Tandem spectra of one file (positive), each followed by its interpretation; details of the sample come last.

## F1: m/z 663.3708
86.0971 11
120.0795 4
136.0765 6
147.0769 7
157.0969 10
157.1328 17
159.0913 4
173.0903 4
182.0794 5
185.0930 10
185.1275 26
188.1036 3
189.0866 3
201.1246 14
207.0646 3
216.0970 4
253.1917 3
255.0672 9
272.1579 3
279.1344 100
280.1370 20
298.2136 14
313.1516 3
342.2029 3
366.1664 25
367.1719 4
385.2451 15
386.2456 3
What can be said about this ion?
Likely formula C32H50N6O9 ([M+H]+, ion C32H51N6O9+). Class: Polypeptides. tR 4.0 min.
Assigned peaks: m/z 366.1664 C17H24N3O6+; m/z 298.2136 C15H28N3O3+; m/z 185.1275 C9H17N2O2+; m/z 185.0930 C8H13N2O3+; m/z 159.0913 C10H11N2+; m/z 157.1328 C8H17N2O+; m/z 157.0969 C7H13N2O2+; m/z 147.0769 C5H11N2O3+; m/z 136.0765 C8H10NO+; m/z 86.0971 C5H12N+

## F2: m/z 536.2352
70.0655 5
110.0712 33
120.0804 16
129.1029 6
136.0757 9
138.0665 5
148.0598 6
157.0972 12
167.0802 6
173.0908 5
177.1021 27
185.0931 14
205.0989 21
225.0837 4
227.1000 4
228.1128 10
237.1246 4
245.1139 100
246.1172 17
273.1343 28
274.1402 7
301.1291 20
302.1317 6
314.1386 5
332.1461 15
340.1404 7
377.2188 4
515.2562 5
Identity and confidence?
Likely formula C24H33N5O9 ([M+H]+, ion C24H34N5O9+). tR 3.3 min.
Candidates for C24H33N5O9 [M+H]+, with the chance of each: NCC(=O)NC(Cc1ccccc1)C(=O)NC(CO)C(=O)N1CCCC1C(=O)NC(CCC(=O)O)C(=O)O (in silico) (22%); other (78%)
Assigned peaks: m/z 332.1461 C13H22N3O7+; m/z 314.1386 C18H20NO4+; m/z 245.1139 C10H17N2O5+; m/z 237.1246 C12H17N2O3+; m/z 228.1128 C13H14N3O+; m/z 225.0837 C5H13N4O6+; m/z 185.0931 C8H13N2O3+; m/z 177.1021 C10H13N2O+; m/z 157.0972 C7H13N2O2+; m/z 148.0598 C5H10NO4+; m/z 138.0665 C6H8N3O+; m/z 136.0757 C8H10NO+; m/z 129.1029 C6H13N2O+; m/z 120.0804 C8H10N+; m/z 110.0712 C5H8N3+; m/z 70.0655 C4H8N+

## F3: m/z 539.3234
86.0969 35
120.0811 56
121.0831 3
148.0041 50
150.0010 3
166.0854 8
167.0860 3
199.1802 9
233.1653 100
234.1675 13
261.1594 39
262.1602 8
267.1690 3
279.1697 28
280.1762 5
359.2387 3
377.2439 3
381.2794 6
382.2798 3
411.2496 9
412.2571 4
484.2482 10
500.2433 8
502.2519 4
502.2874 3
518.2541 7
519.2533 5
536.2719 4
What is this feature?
Likely formula C30H42N4O5 ([M+H]+, ion C30H43N4O5+). tR 4.7 min.
Assigned peaks: m/z 381.2794 C26H37O2+; m/z 279.1697 C15H23N2O3+; m/z 261.1594 C15H21N2O2+; m/z 233.1653 C14H21N2O+; m/z 199.1802 C11H23N2O+; m/z 166.0854 C9H12NO2+; m/z 120.0811 C8H10N+; m/z 86.0969 C5H12N+

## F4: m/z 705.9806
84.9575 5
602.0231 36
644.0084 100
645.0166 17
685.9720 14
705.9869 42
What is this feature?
Formula C19H22FNO20S2 ([M+K]+), rings plus double bonds: 9. No structure assigned. tR 0.0 min.
Assigned peaks: m/z 705.9869 precursor; m/z 685.9720 C19H21KNO20S2+; m/z 644.0084 C19H22FKO19S+•; m/z 602.0231 C17H22FKNO17S+; m/z 84.9575 H2FS2+

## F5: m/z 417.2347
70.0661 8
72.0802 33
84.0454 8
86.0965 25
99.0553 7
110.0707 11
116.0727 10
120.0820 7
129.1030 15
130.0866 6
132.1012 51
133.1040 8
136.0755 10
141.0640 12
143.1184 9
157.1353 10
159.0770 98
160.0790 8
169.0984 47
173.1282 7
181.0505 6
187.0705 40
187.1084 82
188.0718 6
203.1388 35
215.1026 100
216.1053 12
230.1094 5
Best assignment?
Likely formula C18H32N4O7 ([M+H]+, ion C18H33N4O7+). Class: Polypeptides. tR 3.4 min.
Candidates for C18H32N4O7 [M+H]+, with the chance of each: CCC(C)C(NC(=O)C(C)NC(=O)C(CC(=O)O)NC(=O)C(N)C(C)C)C(=O)O (in silico) (6%); CC(C)CC(NC(=O)C(C)NC(=O)C(CC(=O)O)NC(=O)C(N)C(C)C)C(=O)O (in silico) (6%); other (88%)
Assigned peaks: m/z 215.1026 C9H15N2O4+; m/z 203.1388 C9H19N2O3+; m/z 187.1084 C8H15N2O3+; m/z 187.0705 C7H11N2O4+; m/z 173.1282 C8H17N2O2+; m/z 159.0770 C6H11N2O3+; m/z 143.1184 C7H15N2O+; m/z 136.0755 C8H10NO+; m/z 132.1012 C6H14NO2+; m/z 130.0866 C6H12NO2+; m/z 129.1030 C6H13N2O+; m/z 110.0707 C5H8N3+; m/z 99.0553 C4H7N2O+; m/z 86.0965 C5H12N+; m/z 84.0454 C4H6NO+; m/z 72.0802 C4H10N+

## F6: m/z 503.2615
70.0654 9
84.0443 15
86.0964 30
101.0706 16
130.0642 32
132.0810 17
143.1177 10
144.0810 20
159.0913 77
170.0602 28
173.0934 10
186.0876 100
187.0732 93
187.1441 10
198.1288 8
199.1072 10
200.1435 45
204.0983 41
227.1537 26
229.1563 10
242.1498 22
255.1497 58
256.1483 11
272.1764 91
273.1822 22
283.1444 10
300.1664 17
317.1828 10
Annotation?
Likely formula C24H34N6O6 ([M+H]+, ion C24H35N6O6+). Class: Polypeptides. tR 3.6 min.
Candidates for C24H34N6O6 [M+H]+, with the chance of each: CC(C)CC(NC(=O)C(N)Cc1c[nH]c2ccccc12)C(=O)NC(CCC(N)=O)C(=O)NCC(=O)O (in silico) (14%); CCC(C)C(NC(=O)C(N)Cc1c[nH]c2ccccc12)C(=O)NC(CCC(N)=O)C(=O)NCC(=O)O (in silico) (5%); other (81%)
Assigned peaks: m/z 317.1828 C13H25N4O5+; m/z 300.1664 C12H22N5O4+; m/z 283.1444 C17H19N2O2+; m/z 272.1764 C16H22N3O+; m/z 255.1497 C16H19N2O+; m/z 242.1498 C11H20N3O3+; m/z 227.1537 C15H19N2+; m/z 204.0983 C7H14N3O4+; m/z 200.1435 C14H18N+; m/z 199.1072 C9H15N2O3+; m/z 198.1288 C14H16N+; m/z 187.1441 C9H19N2O2+; m/z 187.0732 C8H7N6+; m/z 186.0876 C7H12N3O3+; m/z 170.0602 C11H8NO+; m/z 159.0913 C10H11N2+; m/z 144.0810 C10H10N+; m/z 143.1177 C7H15N2O+; m/z 132.0810 C9H10N+; m/z 130.0642 C9H8N+; m/z 101.0706 C4H9N2O+; m/z 86.0964 C5H12N+; m/z 84.0443 C4H6NO+; m/z 70.0654 C4H8N+

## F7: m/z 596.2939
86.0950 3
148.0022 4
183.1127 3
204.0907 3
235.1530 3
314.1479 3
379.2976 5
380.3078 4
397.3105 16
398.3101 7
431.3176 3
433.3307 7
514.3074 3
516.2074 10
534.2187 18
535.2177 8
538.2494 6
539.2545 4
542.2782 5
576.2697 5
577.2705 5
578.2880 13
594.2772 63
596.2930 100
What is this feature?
No confident match or formula. tR 5.6 min.

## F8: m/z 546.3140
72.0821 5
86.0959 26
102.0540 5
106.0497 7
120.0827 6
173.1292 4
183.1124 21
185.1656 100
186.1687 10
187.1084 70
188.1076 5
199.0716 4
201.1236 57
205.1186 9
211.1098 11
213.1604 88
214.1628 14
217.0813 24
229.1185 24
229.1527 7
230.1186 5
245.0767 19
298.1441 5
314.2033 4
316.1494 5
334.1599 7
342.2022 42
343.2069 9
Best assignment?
Likely formula C24H43N5O9 ([M+H]+, ion C24H44N5O9+). tR 3.4 min.
Assigned peaks: m/z 342.2022 C16H28N3O5+; m/z 334.1599 C13H24N3O7+; m/z 316.1494 C13H22N3O6+; m/z 314.2033 C10H28N5O6+; m/z 298.1441 C18H20NO3+; m/z 245.0767 C9H13N2O6+; m/z 230.1186 C14H16NO2+; m/z 229.1185 C10H17N2O4+; m/z 217.0813 C8H13N2O5+; m/z 213.1604 C11H21N2O2+; m/z 211.1098 C13H13N3+•; m/z 205.1186 C8H17N2O4+; m/z 201.1236 C9H17N2O3+; m/z 199.0716 C8H11N2O4+; m/z 188.1076 C12H14NO+; m/z 187.1084 C8H15N2O3+; m/z 185.1656 C10H21N2O+; m/z 183.1124 C9H15N2O2+; m/z 173.1292 C8H17N2O2+; m/z 106.0497 C3H8NO3+; m/z 86.0959 C5H12N+

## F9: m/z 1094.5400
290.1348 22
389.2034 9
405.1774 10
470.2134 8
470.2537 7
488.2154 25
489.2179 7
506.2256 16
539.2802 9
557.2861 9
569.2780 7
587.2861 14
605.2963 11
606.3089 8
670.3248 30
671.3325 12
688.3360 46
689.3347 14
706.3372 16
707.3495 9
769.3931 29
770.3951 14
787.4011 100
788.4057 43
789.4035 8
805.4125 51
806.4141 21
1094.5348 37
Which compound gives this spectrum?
Not annotated. tR 3.9 min.

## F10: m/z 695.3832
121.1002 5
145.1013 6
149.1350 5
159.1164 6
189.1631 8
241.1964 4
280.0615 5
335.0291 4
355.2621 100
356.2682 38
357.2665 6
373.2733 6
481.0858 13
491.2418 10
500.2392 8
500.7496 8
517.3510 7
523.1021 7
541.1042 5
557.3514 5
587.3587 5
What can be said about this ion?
Formula only (level 4): C39H47FN8O3, [M+H]+. tR 5.7 min.
Assigned peaks: m/z 517.3510 C32H45N4O2+; m/z 491.2418 C31H31N4O2+; m/z 189.1631 C14H21+; m/z 159.1164 C12H15+; m/z 145.1013 C11H13+; m/z 121.1002 C9H13+

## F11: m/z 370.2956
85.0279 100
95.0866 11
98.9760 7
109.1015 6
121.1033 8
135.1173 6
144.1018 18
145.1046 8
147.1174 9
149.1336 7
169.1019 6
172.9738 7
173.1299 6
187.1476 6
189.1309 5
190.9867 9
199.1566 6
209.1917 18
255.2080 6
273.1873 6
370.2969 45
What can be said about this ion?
Ion formula C21H40NO4+; adduct and structure open. tR 6.1 min.
Assigned peaks: m/z 370.2969 precursor; m/z 187.1476 C14H19+; m/z 169.1019 C13H13+; m/z 147.1174 C11H15+; m/z 144.1018 C7H14NO2+; m/z 135.1173 C10H15+; m/z 109.1015 C8H13+; m/z 85.0279 C4H5O2+

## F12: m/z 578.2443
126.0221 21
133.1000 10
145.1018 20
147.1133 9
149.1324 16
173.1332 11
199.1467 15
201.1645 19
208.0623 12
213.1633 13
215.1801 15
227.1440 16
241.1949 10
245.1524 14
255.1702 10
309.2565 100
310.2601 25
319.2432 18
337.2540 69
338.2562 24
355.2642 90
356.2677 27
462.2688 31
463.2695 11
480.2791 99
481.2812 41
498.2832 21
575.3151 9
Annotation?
Likely formula C26H43NO9S2 ([M+H]+, ion C26H44NO9S2+). Class: Steroids and steroid derivatives. tR 4.6 min.
Candidates for C26H43NO9S2 [M+H]+, with the chance of each: CC(CCC(=O)NCCS(=O)(=O)O)C1CCC2C3CCC4CC(OS(=O)(=O)O)CCC4(C)C3CC(=O)C12C (in silico) (15%); other (85%)
Assigned peaks: m/z 498.2832 C26H42O9+•; m/z 480.2791 C26H42NO5S+; m/z 355.2642 C24H35O2+; m/z 337.2540 C24H33O+; m/z 319.2432 C24H31+; m/z 309.2565 C23H33+; m/z 245.1524 C16H21O2+; m/z 241.1949 C18H25+; m/z 227.1440 C16H19O+; m/z 215.1801 C16H23+; m/z 213.1633 C16H21+; m/z 201.1645 C15H21+; m/z 173.1332 C13H17+; m/z 149.1324 C11H17+; m/z 145.1018 C11H13+; m/z 126.0221 C2H8NO3S+

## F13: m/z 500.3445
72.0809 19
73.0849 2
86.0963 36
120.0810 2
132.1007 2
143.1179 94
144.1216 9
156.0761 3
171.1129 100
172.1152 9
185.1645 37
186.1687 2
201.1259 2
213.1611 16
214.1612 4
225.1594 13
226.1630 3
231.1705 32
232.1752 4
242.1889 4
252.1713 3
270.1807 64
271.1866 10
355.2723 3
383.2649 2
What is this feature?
Likely formula C24H45N5O6 ([M+H]+, ion C24H46N5O6+). Class: Polypeptides. tR 4.2 min.
Assigned peaks: m/z 270.1807 C13H24N3O3+; m/z 231.1705 C11H23N2O3+; m/z 225.1594 C12H21N2O2+; m/z 185.1645 C10H21N2O+; m/z 171.1129 C8H15N2O2+; m/z 143.1179 C7H15N2O+; m/z 86.0963 C5H12N+; m/z 72.0809 C4H10N+

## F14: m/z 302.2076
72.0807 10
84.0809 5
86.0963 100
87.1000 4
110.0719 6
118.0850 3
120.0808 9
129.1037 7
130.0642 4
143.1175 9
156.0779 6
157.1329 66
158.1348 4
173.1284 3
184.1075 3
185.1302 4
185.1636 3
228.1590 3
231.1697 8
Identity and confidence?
Likely formula C14H27N3O4 ([M+H]+, ion C14H28N3O4+). tR 3.4 min.
Candidates for C14H27N3O4 [M+H]+, with the chance of each: Ala-Ile-Val, CCC(C)C(NC(=O)C(C)N)C(=O)NC(C(=O)O)C(C)C (8%); Ala-Val-Ile, CCC(C)C(NC(=O)C(NC(=O)C(C)N)C(C)C)C(=O)O (7%); other (85%)
Assigned peaks: m/z 231.1697 C11H23N2O3+; m/z 157.1329 C8H17N2O+; m/z 143.1175 C7H15N2O+; m/z 120.0808 C8H10N+; m/z 110.0719 C5H8N3+; m/z 86.0963 C5H12N+; m/z 84.0809 C5H10N+; m/z 72.0807 C4H10N+

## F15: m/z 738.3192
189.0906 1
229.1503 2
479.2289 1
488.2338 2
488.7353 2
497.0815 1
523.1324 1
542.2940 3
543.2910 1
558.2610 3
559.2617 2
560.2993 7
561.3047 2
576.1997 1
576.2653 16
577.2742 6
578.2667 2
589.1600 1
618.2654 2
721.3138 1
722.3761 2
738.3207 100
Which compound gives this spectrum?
Unknown. tR 5.3 min.

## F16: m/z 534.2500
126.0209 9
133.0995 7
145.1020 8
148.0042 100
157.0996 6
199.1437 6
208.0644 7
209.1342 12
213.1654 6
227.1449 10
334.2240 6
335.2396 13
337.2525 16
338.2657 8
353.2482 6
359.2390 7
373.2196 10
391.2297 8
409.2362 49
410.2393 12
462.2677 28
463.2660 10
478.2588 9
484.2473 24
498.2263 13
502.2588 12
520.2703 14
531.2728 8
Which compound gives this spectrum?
Ion formula C26H41NNaO7S+; adduct and structure open. Class: Steroids and steroid derivatives. tR 4.6 min.
Assigned peaks: m/z 478.2588 C24H41NNaO5S+; m/z 463.2660 C24H40NaO7+; m/z 338.2657 C18H37NNaO3+; m/z 334.2240 C16H32NO6+; m/z 227.1449 C11H24NaOS+; m/z 209.1342 C11H22NaS+; m/z 208.0644 C7H14NO4S+; m/z 148.0042 C2H7NNaO3S+; m/z 145.1020 C11H13+

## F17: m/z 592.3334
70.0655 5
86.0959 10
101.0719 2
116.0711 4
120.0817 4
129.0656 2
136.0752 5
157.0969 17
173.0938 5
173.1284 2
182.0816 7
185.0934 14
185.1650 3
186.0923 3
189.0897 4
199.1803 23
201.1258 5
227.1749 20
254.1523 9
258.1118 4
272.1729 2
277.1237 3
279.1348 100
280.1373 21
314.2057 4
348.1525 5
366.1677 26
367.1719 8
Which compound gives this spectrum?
Likely formula C29H45N5O8 ([M+H]+, ion C29H46N5O8+). Class: Polypeptides. tR 3.8 min.
Candidates for C29H45N5O8 [M+H]+, with the chance of each: CCC(C)C(N)C(=O)NC(C(=O)NC(CO)C(=O)N1CCCC1C(=O)NC(Cc1ccc(O)cc1)C(=O)O)C(C)CC (in silico) (5%); CC(C)CC(N)C(=O)NC(CC(C)C)C(=O)NC(CO)C(=O)N1CCCC1C(=O)NC(Cc1ccc(O)cc1)C(=O)O (in silico) (4%); CCC(C)C(NC(=O)C(N)CC(C)C)C(=O)NC(CO)C(=O)N1CCCC1C(=O)NC(Cc1ccc(O)cc1)C(=O)O (in silico) (3%); other (88%)
Assigned peaks: m/z 348.1525 C12H22N5O7+; m/z 279.1348 C14H19N2O4+; m/z 258.1118 C15H16NO3+; m/z 227.1749 C12H23N2O2+; m/z 199.1803 C11H23N2O+; m/z 182.0816 C9H12NO3+; m/z 157.0969 C7H13N2O2+; m/z 136.0752 C8H10NO+; m/z 86.0959 C5H12N+; m/z 70.0655 C4H8N+

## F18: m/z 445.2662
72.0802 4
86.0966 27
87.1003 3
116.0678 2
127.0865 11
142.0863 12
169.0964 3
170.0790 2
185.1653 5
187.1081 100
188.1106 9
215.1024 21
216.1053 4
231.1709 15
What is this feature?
Likely formula C20H36N4O7 ([M+H]+, ion C20H37N4O7+). Class: Polypeptides. tR 3.7 min.
Candidates for C20H36N4O7 [M+H]+, with the chance of each: CC(C)CC(NC(=O)C(NC(=O)C(N)CC(=O)O)C(C)C)C(=O)NC(C(=O)O)C(C)C (in silico) (16%); CCC(C)C(NC(=O)C(NC(=O)C(N)CC(=O)O)C(C)C)C(=O)NC(C(=O)O)C(C)C (in silico) (5%); other (79%)
Assigned peaks: m/z 231.1709 C11H23N2O3+; m/z 215.1024 C9H15N2O4+; m/z 187.1081 C8H15N2O3+; m/z 185.1653 C10H21N2O+; m/z 142.0863 C7H12NO2+; m/z 127.0865 C6H11N2O+; m/z 86.0966 C5H12N+

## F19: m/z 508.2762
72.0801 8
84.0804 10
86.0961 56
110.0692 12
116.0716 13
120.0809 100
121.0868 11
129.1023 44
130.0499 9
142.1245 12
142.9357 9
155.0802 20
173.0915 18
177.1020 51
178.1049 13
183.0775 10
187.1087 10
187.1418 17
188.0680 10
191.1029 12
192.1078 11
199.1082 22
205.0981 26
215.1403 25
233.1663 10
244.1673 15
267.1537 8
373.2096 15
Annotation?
Likely formula C24H37N5O7 ([M+H]+, ion C24H38N5O7+). tR 3.9 min.
Assigned peaks: m/z 205.0981 C11H13N2O2+; m/z 199.1082 C9H15N2O3+; m/z 191.1029 C7H15N2O4+; m/z 187.1087 C8H15N2O3+; m/z 177.1020 C10H13N2O+; m/z 173.0915 C7H13N2O3+; m/z 155.0802 C5H9N5O+•; m/z 130.0499 C5H8NO3+; m/z 129.1023 C6H13N2O+; m/z 120.0809 C8H10N+; m/z 116.0716 C5H10NO2+; m/z 86.0961 C5H12N+; m/z 84.0804 C5H10N+; m/z 72.0801 C4H10N+

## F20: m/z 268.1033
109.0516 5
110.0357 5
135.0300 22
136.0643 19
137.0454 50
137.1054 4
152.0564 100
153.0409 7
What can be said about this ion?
Likely formula C10H13N5O4 ([M+H]+, ion C10H14N5O4+). Class: Purine nucleosides. tR 0.8 min.
Candidates for C10H13N5O4 [M+H]+, with the chance of each: 2'-Deoxyguanosine, N=c1nc(O)c2ncn(C3CC(O)C(CO)O3)c2[nH]1 (14%); other (86%)
Assigned peaks: m/z 153.0409 C5H5N4O2+; m/z 152.0564 C5H6N5O+; m/z 137.0454 C5H5N4O+; m/z 135.0300 C5H3N4O+; m/z 110.0357 C4H4N3O+; m/z 109.0516 C4H5N4+

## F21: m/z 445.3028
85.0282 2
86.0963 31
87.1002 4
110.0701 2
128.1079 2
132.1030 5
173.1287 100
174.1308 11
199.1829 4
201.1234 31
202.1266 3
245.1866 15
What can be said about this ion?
Likely formula C21H40N4O6 ([M+H]+, ion C21H41N4O6+). tR 4.2 min.
Assigned peaks: m/z 245.1866 C12H25N2O3+; m/z 201.1234 C9H17N2O3+; m/z 173.1287 C8H17N2O2+; m/z 86.0963 C5H12N+

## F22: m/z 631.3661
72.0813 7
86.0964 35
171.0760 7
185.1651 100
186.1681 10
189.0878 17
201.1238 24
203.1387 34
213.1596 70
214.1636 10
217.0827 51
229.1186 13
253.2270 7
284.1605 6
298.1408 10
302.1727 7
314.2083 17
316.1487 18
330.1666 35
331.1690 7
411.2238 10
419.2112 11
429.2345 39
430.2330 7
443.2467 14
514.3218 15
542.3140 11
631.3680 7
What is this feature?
Likely formula C28H50N6O10 ([M+H]+, ion C28H51N6O10+). Class: Carboxylic acids and derivatives. tR 3.7 min.
Assigned peaks: m/z 631.3680 precursor; m/z 514.3218 C24H44N5O7+; m/z 443.2467 C15H35N6O9+; m/z 429.2345 C19H33N4O7+; m/z 330.1666 C14H24N3O6+; m/z 314.2083 C15H28N3O4+; m/z 284.1605 C13H22N3O4+; m/z 253.2270 C15H29N2O+; m/z 213.1596 C11H21N2O2+; m/z 203.1387 C9H19N2O3+; m/z 201.1238 C9H17N2O3+; m/z 185.1651 C10H21N2O+; m/z 171.0760 C7H11N2O3+; m/z 86.0964 C5H12N+; m/z 72.0813 C4H10N+

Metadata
Source: Acinonyx jubatus
Acquired on: maXis
Study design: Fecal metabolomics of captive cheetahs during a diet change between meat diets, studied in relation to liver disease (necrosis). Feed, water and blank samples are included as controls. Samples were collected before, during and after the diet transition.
Material: feces
Health: healthy
Method: C18 positive ESI maXis
Treatment: diet change to new meat diet
Dataset: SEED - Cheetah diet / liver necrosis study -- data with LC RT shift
